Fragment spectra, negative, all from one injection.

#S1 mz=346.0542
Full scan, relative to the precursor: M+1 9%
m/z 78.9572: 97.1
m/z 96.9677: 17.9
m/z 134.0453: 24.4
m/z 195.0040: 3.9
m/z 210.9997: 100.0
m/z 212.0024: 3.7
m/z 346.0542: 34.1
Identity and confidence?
The ion is C10H13N5O7P-. It comes off at 4.1 min. Collision energy 30.
Peak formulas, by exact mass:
  210.9997: C5H8O7P-
  346.0542: C10H13N5O7P- (precursor)

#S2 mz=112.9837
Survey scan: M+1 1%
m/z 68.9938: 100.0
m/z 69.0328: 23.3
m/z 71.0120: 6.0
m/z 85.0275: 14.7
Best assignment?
No annotation. It comes off at 5.4 min. Collision energy 30.

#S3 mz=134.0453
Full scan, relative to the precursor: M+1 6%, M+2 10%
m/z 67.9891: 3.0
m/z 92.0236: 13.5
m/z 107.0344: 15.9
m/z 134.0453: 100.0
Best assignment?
The ion is C4H8NO4-. May be an in-source fragment. It comes off at 6.4 min. Collision energy 30.
Peak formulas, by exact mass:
  67.9891: C3O2-•
  107.0344: C3H7O4- (loss of HCN)
  134.0453: C4H8NO4- (precursor)

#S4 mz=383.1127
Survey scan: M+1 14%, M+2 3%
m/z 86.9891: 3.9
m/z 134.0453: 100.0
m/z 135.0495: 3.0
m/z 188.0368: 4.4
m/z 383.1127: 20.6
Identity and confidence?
Neutral formula C14H20N6O5S ([M-H]-); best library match S-adenosylhomocysteine, SMILES Nc1ncnc2c1ncn2C1OC(CSCCC(N)C(=O)O)C(O)C1O. It comes off at 6.5 min. Collision energy 30.
Peak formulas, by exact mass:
  188.0368: C7H10NO3S-
  383.1127: C14H19N6O5S- (precursor)

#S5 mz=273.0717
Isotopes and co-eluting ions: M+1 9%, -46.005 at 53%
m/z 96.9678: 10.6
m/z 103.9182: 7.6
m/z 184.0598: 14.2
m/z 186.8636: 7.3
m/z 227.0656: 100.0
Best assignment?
The ion is C10H13N2O7-. It comes off at 6.6 min. Collision energy 30.
Peak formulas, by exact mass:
  184.0598: C8H10NO4- (loss of C2H3NO3)
  227.0656: C9H11N2O5- (loss of CH2O2)

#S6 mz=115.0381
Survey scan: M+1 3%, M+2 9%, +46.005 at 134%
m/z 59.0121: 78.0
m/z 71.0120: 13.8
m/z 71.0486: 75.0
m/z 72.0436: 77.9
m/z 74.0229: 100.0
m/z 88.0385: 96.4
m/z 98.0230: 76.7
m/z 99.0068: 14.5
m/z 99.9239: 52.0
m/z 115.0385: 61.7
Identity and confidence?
No confident match or formula. It comes off at 6.9 min. Collision energy 30.

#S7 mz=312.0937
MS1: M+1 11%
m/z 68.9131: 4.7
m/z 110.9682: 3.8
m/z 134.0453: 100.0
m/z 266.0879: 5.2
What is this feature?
The ion is C11H14N5O6-. Likely class: Purine nucleosides. It comes off at 8.0 min. Collision energy 30.
Peak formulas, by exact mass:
  266.0879: C10H12N5O4- (loss of CH2O2)

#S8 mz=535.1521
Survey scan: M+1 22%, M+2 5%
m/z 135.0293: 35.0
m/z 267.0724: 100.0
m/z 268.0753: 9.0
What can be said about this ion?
The ion is C20H23N8O10-. It comes off at 8.1 min. Collision energy 30.

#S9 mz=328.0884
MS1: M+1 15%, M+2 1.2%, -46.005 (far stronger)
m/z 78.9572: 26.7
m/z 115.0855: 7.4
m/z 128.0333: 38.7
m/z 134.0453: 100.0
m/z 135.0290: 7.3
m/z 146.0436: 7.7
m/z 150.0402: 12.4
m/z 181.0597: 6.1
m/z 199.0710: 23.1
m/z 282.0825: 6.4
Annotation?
The ion is C11H14N5O7-. Another ion of the same compound would help confirm this. It comes off at 8.1 min. Collision energy 30.
Peak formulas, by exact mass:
  135.0290: C4H7O5-
  181.0597: C8H9N2O3-
  199.0710: C8H11N2O4-
  282.0825: C10H12N5O5- (loss of CH2O2)

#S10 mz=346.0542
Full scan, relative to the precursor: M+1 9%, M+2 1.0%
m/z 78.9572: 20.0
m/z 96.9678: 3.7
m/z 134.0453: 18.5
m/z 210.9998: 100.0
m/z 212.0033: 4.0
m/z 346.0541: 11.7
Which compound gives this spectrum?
3'-AMP, Nc1ncnc2c1ncn2C1OC(CO)C(OP(=O)(O)O)C1O or a close isomer (C10H14N5O7P, [M-H]-). It comes off at 8.1 min. Collision energy 30.
Peak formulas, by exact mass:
  210.9998: C5H8O7P-
  346.0541: C10H13N5O7P- (precursor)
Structure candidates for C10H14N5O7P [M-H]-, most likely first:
  2'-Adenylic acid, Nc1ncnc2c1ncn2C1OC(CO)C(O)C1OP(=O)(O)O: 0.30
  3'-AMP, Nc1ncnc2c1ncn2C1OC(CO)C(OP(=O)(O)O)C1O: 0.30
  adenosine 5'-monophosphate, Nc1ncnc2c1ncn2C1OC(COP(=O)(O)O)C(O)C1O: 0.05
  Nc1ncnc2c1ncn2C1OC(CO)C2OP(O)(O)(O)OC21: 0.04
  something else: 0.31

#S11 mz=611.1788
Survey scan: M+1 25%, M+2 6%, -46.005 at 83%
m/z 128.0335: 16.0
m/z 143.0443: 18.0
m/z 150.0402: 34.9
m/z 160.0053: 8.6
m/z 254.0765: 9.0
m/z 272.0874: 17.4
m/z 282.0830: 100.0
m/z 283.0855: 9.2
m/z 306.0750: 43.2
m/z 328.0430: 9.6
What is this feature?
The ion is C21H27N10O12-. Another ion of the same compound would help confirm this. It comes off at 8.1 min. Collision energy 30.
Peak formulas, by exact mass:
  128.0335: C5H6NO3-
  143.0443: C5H7N2O3-
  254.0765: C10H12N3O5-

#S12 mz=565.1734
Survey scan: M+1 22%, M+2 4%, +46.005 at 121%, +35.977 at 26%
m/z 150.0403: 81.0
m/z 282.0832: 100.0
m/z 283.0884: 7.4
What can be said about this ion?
The ion is C20H25N10O10-. It comes off at 8.1 min. Collision energy 30.

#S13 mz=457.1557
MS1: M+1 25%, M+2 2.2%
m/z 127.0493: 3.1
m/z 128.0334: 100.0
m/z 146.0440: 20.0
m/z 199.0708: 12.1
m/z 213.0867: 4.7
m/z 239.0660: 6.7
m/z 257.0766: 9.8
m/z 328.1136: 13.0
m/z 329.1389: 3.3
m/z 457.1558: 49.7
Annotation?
C18H25N4O10-; most likely C18H26N4O10 as [M-H]-. No structure assigned. It comes off at 8.1 min. Collision energy 30.
Peak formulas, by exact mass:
  146.0440: C5H8NO4-
  199.0708: C8H11N2O4-
  213.0867: C9H13N2O4-
  239.0660: C10H11N2O5-
  257.0766: C10H13N2O6-
  328.1136: C13H18N3O7-
  457.1558: C18H25N4O10- (precursor)
Structure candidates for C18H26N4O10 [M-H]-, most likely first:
  CC(NC(=O)C1CCC(=O)N1)C(=O)NC(CCC(=O)O)C(=O)NC(CCC(=O)O)C(=O)O (in silico): 0.20
  something else: 0.80

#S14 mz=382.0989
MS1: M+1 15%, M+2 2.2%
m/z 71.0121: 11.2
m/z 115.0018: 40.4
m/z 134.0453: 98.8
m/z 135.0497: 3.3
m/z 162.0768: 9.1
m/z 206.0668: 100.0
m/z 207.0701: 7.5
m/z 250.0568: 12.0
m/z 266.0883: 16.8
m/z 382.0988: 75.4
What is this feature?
[M-H]- of S-N6-succinyladenosine (C14H17N5O8); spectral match. O=C(O)CC(Nc1ncnc2c1ncn2C1OC(CO)C(O)C1O)C(=O)O. It comes off at 8.1 min. Collision energy 30.
Peak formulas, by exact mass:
  206.0668: C8H8N5O2-
  250.0568: C9H8N5O4-
  266.0883: C10H12N5O4-
  382.0988: C14H16N5O8- (precursor)

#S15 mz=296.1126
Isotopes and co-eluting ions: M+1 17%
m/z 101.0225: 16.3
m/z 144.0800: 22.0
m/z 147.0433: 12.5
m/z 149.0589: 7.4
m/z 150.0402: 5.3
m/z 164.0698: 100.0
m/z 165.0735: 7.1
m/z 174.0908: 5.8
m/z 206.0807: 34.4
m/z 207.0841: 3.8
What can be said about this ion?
C14H18NO6-; most likely C14H19NO6 as [M-H]-. No structure assigned. It comes off at 8.2 min. Collision energy 30.
Peak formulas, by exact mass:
  144.0800: C10H10N-
  147.0433: C9H7O2-
  149.0589: C9H9O2-
  150.0402: C4H8NO5-
  164.0698: C9H10NO2-
  174.0908: C11H12NO-
  206.0807: C11H12NO3- (loss of C3H6O3)
Structure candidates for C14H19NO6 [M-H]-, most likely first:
  O=C(O)C(Cc1ccccc1)NC1OC(CO)C(O)C1O: 0.25
  O=C(O)C(Cc1ccccc1)NCC(=O)C(O)C(O)CO: 0.15
  O=C(O)C(Cc1ccccc1)NCC1(O)OCC(O)C1O: 0.09
  O=C(O)C(Cc1ccccc1)NC1OCC(O)C(O)C1O (in silico): 0.04
  something else: 0.47

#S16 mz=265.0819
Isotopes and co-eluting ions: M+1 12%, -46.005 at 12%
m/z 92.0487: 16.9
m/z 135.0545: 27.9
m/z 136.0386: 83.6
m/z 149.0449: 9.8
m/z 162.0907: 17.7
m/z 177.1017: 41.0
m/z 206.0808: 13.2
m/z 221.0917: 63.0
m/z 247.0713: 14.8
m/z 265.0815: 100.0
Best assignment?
The ion is C12H13N2O5-. Likely class: Carboxylic acids and derivatives. It comes off at 8.2 min. Collision energy 30.
Peak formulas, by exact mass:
  135.0545: C7H7N2O-
  136.0386: C7H6NO2-
  149.0449: C5H9O5-
  162.0907: C10H12NO-
  177.1017: C10H13N2O- (loss of C2O4)
  206.0808: C11H12NO3- (loss of CHNO2)
  221.0917: C11H13N2O3- (loss of CO2)
  247.0713: C12H11N2O4- (loss of H2O)
  265.0815: C12H13N2O5- (precursor)

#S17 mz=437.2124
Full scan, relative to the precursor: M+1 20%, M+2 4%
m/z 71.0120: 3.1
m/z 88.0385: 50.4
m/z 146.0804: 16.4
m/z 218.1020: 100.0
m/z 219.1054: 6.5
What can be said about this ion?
The ion is C18H33N2O10-. It comes off at 8.2 min. Collision energy 30.
Peak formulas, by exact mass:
  146.0804: C6H12NO3-
  218.1020: C9H16NO5-

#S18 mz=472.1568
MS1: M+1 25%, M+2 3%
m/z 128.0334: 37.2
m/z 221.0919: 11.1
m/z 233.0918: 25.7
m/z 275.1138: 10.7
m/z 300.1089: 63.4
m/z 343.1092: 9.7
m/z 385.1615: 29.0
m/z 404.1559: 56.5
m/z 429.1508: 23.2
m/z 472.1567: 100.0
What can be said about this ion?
C20H22N7O7-; most likely C20H23N7O7 as [M-H]-. No structure assigned. It comes off at 8.2 min. Collision energy 30.
Peak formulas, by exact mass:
  221.0919: C11H13N2O3-
  233.0918: C12H13N2O3-
  275.1138: C13H15N4O3-
  300.1089: C14H14N5O3-
  404.1559: C18H22N5O6- (loss of C2N2O)
  429.1508: C19H21N6O6- (loss of HNCO)
  472.1567: C20H22N7O7- (precursor)
Structure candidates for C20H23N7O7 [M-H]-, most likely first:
  N=c1nc(O)c2c([nH]1)N=CC(CNc1ccc(C(=O)NC(CCC(=O)O)C(=O)O)cc1)N2CO: 0.14
  CN1C(=O)c2nc(N)nc(=O)n2CC1CNc1ccc(C(=O)NC(CCC(=O)O)C(=O)O)cc1: 0.07
  Nc1nc(O)c2c(n1)NC(CNc1ccc(C(=O)NC(CCC(=O)O)C(=O)O)cc1)CN2C=O: 0.04
  something else: 0.75

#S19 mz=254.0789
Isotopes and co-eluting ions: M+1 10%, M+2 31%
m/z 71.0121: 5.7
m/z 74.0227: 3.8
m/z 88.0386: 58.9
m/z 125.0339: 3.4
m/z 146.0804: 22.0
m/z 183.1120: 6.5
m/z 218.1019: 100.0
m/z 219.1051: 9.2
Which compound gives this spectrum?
Best structure, with high confidence: pantothenic acid, CC(C)(CO)C(O)C(=O)NCCC(=O)O (C9H17NO5, [M+Cl]-). Another ion of the same compound would help confirm this. It comes off at 8.2 min. Collision energy 30.
Peak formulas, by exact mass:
  146.0804: C6H12NO3-
  218.1019: C9H16NO5- (loss of HCl)

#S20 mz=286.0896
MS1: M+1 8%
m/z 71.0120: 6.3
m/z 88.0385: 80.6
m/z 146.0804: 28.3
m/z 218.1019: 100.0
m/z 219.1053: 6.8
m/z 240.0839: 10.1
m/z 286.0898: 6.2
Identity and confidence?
The ion is C10H17NNaO7-. Another ion of the same compound would help confirm this. It comes off at 8.2 min. Collision energy 30.
Peak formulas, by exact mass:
  146.0804: C6H12NO3-
  218.1019: C9H16NO5- (loss of CHNaO2)
  240.0839: C9H15NNaO5- (loss of CH2O2)
  286.0898: C10H17NNaO7- (precursor)

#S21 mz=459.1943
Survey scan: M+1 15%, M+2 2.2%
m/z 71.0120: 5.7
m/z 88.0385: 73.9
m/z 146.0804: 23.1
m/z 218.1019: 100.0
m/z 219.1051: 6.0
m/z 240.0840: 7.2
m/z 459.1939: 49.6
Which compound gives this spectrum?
The ion is C18H32N2NaO10-. Another ion of the same compound would help confirm this. It comes off at 8.2 min. Collision energy 30.
Peak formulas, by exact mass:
  146.0804: C6H12NO3-
  218.1019: C9H16NO5-
  240.0840: C9H15NNaO5-
  459.1939: C18H32N2NaO10- (precursor)

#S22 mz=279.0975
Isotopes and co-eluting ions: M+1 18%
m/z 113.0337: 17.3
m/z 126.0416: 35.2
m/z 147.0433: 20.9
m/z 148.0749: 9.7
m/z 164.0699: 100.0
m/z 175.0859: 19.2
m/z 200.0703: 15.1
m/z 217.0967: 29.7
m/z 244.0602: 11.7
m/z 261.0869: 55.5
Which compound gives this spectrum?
C13H16N2O5, seen as [M-H]-. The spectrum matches Asp-Phe, NC(CC(=O)O)C(=O)NC(Cc1ccccc1)C(=O)O (MSI level 2). It comes off at 8.3 min. Collision energy 30.
Peak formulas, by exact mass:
  126.0416: C5H6N2O2-•
  147.0433: C9H7O2-
  148.0749: C9H10NO-
  164.0699: C9H10NO2-
  175.0859: C10H11N2O-
  200.0703: C12H10NO2- (loss of CH5NO3)
  217.0967: C12H13N2O2- (loss of CH2O3)
  244.0602: C13H10NO4- (loss of H2O + NH3)
  261.0869: C13H13N2O4- (loss of H2O)

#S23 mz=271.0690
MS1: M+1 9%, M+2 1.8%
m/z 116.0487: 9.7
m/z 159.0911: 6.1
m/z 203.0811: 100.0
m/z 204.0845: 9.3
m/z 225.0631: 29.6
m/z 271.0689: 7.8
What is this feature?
The ion is C12H12N2NaO4-. Another ion of the same compound would help confirm this. It comes off at 8.3 min. Collision energy 30.
Peak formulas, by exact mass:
  159.0911: C10H11N2-
  203.0811: C11H11N2O2- (loss of CHNaO2)
  225.0631: C11H10N2NaO2- (loss of CH2O2)
  271.0689: C12H12N2NaO4- (precursor)

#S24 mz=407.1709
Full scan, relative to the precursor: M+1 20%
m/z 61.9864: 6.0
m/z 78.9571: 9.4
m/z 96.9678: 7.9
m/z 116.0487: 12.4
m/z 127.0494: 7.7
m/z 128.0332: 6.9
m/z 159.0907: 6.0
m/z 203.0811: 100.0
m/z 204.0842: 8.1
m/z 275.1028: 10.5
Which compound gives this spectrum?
The ion is C22H23N4O4-. Another ion of the same compound would help confirm this. It comes off at 8.3 min. Collision energy 30.
Peak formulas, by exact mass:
  127.0494: C5H7N2O2-
  159.0907: C10H11N2-
  203.0811: C11H11N2O2-
  275.1028: C14H15N2O4-

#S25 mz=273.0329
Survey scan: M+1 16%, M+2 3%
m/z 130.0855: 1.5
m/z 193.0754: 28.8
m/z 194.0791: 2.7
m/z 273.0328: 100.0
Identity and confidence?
Best structure, with high confidence: Ensulizole, O=S(=O)(O)c1ccc2nc(-c3ccccc3)[nH]c2c1 (C13H10N2O3S, [M-H]-). It comes off at 8.4 min. Collision energy 30.
Peak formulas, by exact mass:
  193.0754: C13H9N2- (loss of SO3)
  273.0328: C13H9N2O3S- (precursor)
Structure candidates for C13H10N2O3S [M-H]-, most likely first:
  Ensulizole, O=S(=O)(O)c1ccc2nc(-c3ccccc3)[nH]c2c1: 0.91
  something else: 0.09

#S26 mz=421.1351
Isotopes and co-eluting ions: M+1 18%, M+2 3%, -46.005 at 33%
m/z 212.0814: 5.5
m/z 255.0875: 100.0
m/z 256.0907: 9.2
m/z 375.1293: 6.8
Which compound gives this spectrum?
The ion is C18H21N4O8-. It comes off at 8.4 min. Collision energy 30.
Peak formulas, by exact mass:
  212.0814: C12H10N3O-
  255.0875: C13H11N4O2-
  375.1293: C17H19N4O6- (loss of CH2O2)

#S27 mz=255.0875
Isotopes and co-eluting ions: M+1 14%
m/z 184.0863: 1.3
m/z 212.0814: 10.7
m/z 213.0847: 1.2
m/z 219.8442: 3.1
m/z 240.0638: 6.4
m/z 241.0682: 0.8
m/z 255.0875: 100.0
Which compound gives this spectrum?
The ion is C13H11N4O2-. It comes off at 8.4 min. Collision energy 30.
Peak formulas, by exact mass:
  184.0863: C11H10N3- (loss of C2HNO2)
  212.0814: C12H10N3O- (loss of HNCO)
  240.0638: C12H8N4O2-•
  255.0875: C13H11N4O2- (precursor)

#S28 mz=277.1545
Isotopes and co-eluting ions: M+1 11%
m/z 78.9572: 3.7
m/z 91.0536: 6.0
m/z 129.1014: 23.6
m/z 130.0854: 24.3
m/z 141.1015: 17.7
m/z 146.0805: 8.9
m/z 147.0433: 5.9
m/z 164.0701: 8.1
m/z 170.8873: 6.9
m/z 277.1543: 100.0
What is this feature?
The ion is C15H21N2O3-. Likely class: Carboxylic acids and derivatives. It comes off at 8.5 min. Collision energy 30.
Peak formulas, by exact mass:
  129.1014: C6H13N2O-
  130.0854: C6H12NO2-
  141.1015: C7H13N2O-
  146.0805: C6H12NO3-
  147.0433: C9H7O2-
  164.0701: C9H10NO2-
  277.1543: C15H21N2O3- (precursor)

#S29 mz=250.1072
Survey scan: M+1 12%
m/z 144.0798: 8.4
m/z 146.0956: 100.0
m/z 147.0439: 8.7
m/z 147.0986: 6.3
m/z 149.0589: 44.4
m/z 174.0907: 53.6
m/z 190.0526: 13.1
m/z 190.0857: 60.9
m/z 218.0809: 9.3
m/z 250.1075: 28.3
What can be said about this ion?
The ion is C13H16NO4-. It comes off at 8.5 min. Collision energy 30.
Peak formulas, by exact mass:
  146.0956: C10H12N-
  147.0439: C9H7O2-
  149.0589: C9H9O2-
  174.0907: C11H12NO- (loss of C2H4O3)
  190.0857: C11H12NO2- (loss of C2H4O2)
  218.0809: C12H12NO3- (loss of CH4O)
  250.1075: C13H16NO4- (precursor)

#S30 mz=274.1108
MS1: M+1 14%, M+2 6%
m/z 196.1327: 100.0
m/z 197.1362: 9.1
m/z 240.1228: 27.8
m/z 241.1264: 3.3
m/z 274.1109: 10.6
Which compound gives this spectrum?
C12H20NO4S-; most likely C12H21NO4S as [M-H]-. No structure assigned. Likely class: Carboxylic acids and derivatives. It comes off at 8.7 min. Collision energy 30.
Peak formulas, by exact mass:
  196.1327: C11H18NO2- (loss of CH2O2S)
  240.1228: C12H18NO4- (loss of H2S)
  274.1109: C12H20NO4S- (precursor)

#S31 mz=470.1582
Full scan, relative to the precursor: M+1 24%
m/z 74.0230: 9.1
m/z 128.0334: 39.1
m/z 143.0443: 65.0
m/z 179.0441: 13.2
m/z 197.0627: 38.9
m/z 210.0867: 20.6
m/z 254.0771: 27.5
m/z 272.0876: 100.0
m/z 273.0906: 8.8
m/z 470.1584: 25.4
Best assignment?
The ion is C20H28N3O8S-. Likely class: Carboxylic acids and derivatives. It comes off at 9.1 min. Collision energy 30.
Peak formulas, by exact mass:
  143.0443: C5H7N2O3-
  179.0441: C8H7N2O3-
  197.0627: C10H13O2S-
  210.0867: C9H12N3O3-
  254.0771: C10H12N3O5-
  272.0876: C10H14N3O6-
  470.1584: C20H28N3O8S- (precursor)

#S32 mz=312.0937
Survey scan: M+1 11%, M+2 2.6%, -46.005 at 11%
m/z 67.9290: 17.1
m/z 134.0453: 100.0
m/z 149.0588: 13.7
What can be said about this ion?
The ion is C11H14N5O6-. It comes off at 9.4 min. Collision energy 30.

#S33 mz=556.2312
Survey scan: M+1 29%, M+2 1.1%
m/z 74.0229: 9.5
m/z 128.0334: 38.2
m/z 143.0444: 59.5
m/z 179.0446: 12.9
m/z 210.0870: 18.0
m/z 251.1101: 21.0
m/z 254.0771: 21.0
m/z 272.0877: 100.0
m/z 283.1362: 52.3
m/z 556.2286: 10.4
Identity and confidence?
The ion is C25H38N3O9S-. It comes off at 9.9 min. Collision energy 30.
Peak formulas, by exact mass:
  128.0334: C5H6NO3-
  143.0444: C5H7N2O3-
  179.0446: C8H7N2O3-
  210.0870: C9H12N3O3-
  251.1101: C14H19O2S-
  254.0771: C10H12N3O5-
  272.0877: C10H14N3O6-
  556.2286: C25H38N3O9S- (precursor)

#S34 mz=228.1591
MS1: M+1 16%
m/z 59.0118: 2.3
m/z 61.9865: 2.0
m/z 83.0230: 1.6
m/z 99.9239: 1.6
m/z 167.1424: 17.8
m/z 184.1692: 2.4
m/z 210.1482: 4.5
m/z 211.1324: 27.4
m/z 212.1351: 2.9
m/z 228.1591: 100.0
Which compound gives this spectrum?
C12H22NO3-; most likely C12H23NO3 as [M-H]-. No structure assigned. It comes off at 10.0 min. Collision energy 30.
Peak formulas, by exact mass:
  167.1424: C11H19O- (loss of CH3NO2)
  184.1692: C11H22NO- (loss of CO2)
  210.1482: C12H20NO2- (loss of H2O)
  211.1324: C12H19O3- (loss of NH3)
  228.1591: C12H22NO3- (precursor)
Structure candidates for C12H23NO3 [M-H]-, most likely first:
  12-amino-12-oxododecanoic acid, NC(=O)CCCCCCCCCCC(=O)O (in silico): 0.12
  something else: 0.88

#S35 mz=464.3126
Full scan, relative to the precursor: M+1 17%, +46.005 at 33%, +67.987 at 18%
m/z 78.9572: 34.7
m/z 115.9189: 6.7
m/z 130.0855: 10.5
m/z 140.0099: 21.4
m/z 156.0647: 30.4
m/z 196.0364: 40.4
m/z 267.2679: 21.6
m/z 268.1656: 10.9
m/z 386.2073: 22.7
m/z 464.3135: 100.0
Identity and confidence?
The ion is C23H47NO6P-. It comes off at 10.2 min. Collision energy 30.
Peak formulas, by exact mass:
  130.0855: C6H12NO2-
  140.0099: C2H7NO4P-
  156.0647: C7H10NO3-
  196.0364: C5H11NO5P-
  267.2679: C18H35O-
  268.1656: C11H27NO4P-
  464.3135: C23H47NO6P- (precursor)

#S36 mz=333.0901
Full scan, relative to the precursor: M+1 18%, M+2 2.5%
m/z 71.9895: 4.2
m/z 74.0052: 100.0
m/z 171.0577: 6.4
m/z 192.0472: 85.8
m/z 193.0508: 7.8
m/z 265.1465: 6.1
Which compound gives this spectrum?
Putatively Penicillin G (C16H18N2O4S, [M-H]-): CC1(C)SC2C(NC(=O)Cc3ccccc3)C(=O)N2C1C(=O)O. It comes off at 10.3 min. Collision energy 30.
Peak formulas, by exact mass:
  171.0577: C7H11N2OS-
  192.0472: C10H10NOS-

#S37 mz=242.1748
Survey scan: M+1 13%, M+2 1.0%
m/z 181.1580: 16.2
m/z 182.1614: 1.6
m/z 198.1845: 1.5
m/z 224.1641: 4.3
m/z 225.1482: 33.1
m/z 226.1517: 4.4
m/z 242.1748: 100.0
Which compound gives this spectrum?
The ion is C13H24NO3-. It comes off at 10.4 min. Collision energy 30.
Peak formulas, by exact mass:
  181.1580: C12H21O- (loss of CH3NO2)
  198.1845: C12H24NO- (loss of CO2)
  224.1641: C13H22NO2- (loss of H2O)
  225.1482: C13H21O3- (loss of NH3)
  242.1748: C13H24NO3- (precursor)

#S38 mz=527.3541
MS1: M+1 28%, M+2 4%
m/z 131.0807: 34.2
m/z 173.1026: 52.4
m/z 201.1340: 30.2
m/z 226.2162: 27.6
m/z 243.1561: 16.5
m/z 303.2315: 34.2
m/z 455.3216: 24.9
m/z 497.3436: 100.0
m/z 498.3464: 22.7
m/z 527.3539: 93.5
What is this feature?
C25H47N6O6-; most likely C25H48N6O6 as [M-H]-. No structure assigned. It comes off at 10.4 min. Collision energy 30.
Peak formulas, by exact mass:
  173.1026: C6H13N4O2-
  201.1340: C8H17N4O2-
  226.2162: C14H28NO-
  243.1561: C9H19N6O2-
  303.2315: C20H31O2-
  455.3216: C23H43N4O5- (loss of C2H4N2O)
  497.3436: C24H45N6O5- (loss of CH2O)
  527.3539: C25H47N6O6- (precursor)
Structure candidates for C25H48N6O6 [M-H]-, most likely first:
  CCCCCCCCCCCCCC(=O)NC(CO)C(=O)NCC(=O)NC(CCCNC(=N)N)C(=O)O (in silico): 0.08
  CCCCCCCCCCCCCC(=O)NCC(=O)NC(CO)C(=O)NC(CCCNC(=N)N)C(=O)O (in silico): 0.08
  something else: 0.84

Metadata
Organism or sample type: Homo sapiens
Sample metadata: strain: RKO; time: 72 h pyruvate deprivation; genotype: wild type (negative control shRNA); treatment: nicotinamide 10 mM for 6 h, then pyruvate deprivation; method: negative mode, HSS T3 reversed phase; material: colorectal cancer cells
Data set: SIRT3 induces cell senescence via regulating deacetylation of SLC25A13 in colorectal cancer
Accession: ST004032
